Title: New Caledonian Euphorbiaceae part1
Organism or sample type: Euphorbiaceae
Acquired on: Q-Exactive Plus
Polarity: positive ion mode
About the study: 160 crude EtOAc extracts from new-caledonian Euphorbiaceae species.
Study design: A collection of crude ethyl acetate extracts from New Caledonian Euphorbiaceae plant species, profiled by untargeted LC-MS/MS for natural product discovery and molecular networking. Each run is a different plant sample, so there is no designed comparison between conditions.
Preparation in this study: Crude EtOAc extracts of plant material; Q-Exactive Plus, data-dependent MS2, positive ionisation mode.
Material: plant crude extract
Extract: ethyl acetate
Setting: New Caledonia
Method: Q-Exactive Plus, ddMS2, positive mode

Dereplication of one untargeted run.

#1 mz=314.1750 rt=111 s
(314.1747,999) = C19H24NO3+ (precursor); (271.1341,67) = C17H19O3+ loss of C2H5N; (269.1172,310) = C17H17O3+ loss of C2H7N; (237.0913,71) = C16H13O2+ loss of C3H11NO; (218.8680,74); (209.0969,29) = C15H13O+; (198.0732,19); (175.0755,104) = C11H11O2+; (151.0755,92) = C9H11O2+; (145.0648,105) = C10H9O+; (143.0489,137) = C10H7O+; (137.0596,104) = C8H9O2+; (121.0648,42) = C8H9O+; (114.0918,148); (107.0494,566) = C7H7O+; (80.1001,17); (64.9466,110); (58.0658,323) = C3H8N+
Call: Formula C19H24NO3, ion [M]+. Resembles Lotusine (O(C)c1cc2c(cc1O)CC[N+](C)(C)C2Cc1ccc(O)cc1) but not peak for peak; possibly an isomer. Could also be Magnocurarine (COc1cc2c(cc1O)C(Cc1ccc(O)cc1)[N+](C)(C)CC2).

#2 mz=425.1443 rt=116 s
(264.0946,106); (263.0912,999) = C14H15O5+; (245.0806,109) = C14H13O4+; (191.0337,274) = C10H7O4+
Call: Rutarin, C20H24O10, [M+H]+, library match (level 2). SMILES CC(C)(O)C1Cc2cc3ccc(=O)oc3c(OC3OC(CO)C(O)C(O)C3O)c2O1 No standard was run, so an isomer is possible. (Phenylpropanoids and polyketides / Coumarins and derivatives)

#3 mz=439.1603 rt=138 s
(278.1102,120); (277.1068,999) = C15H17O5+; (260.0994,60); (259.0963,572) = C15H15O4+; (231.1014,86) = C14H15O3+; (218.0528,70); (217.0495,705) = C12H9O4+; (205.0494,90) = C11H9O4+; (189.0546,135) = C11H9O3+; (85.0289,58) = C4H5O2+; (69.0341,34); (64.0531,31)
Call: Level 2: Monnieriside g | C21H26O10 | [M+H]+ | OCC1OC(OC(C)(C)C2Cc3c(cc4oc(C)cc(=O)c4c3O)O2)C(O)C(O)C1O No standard was run, so an isomer is possible.
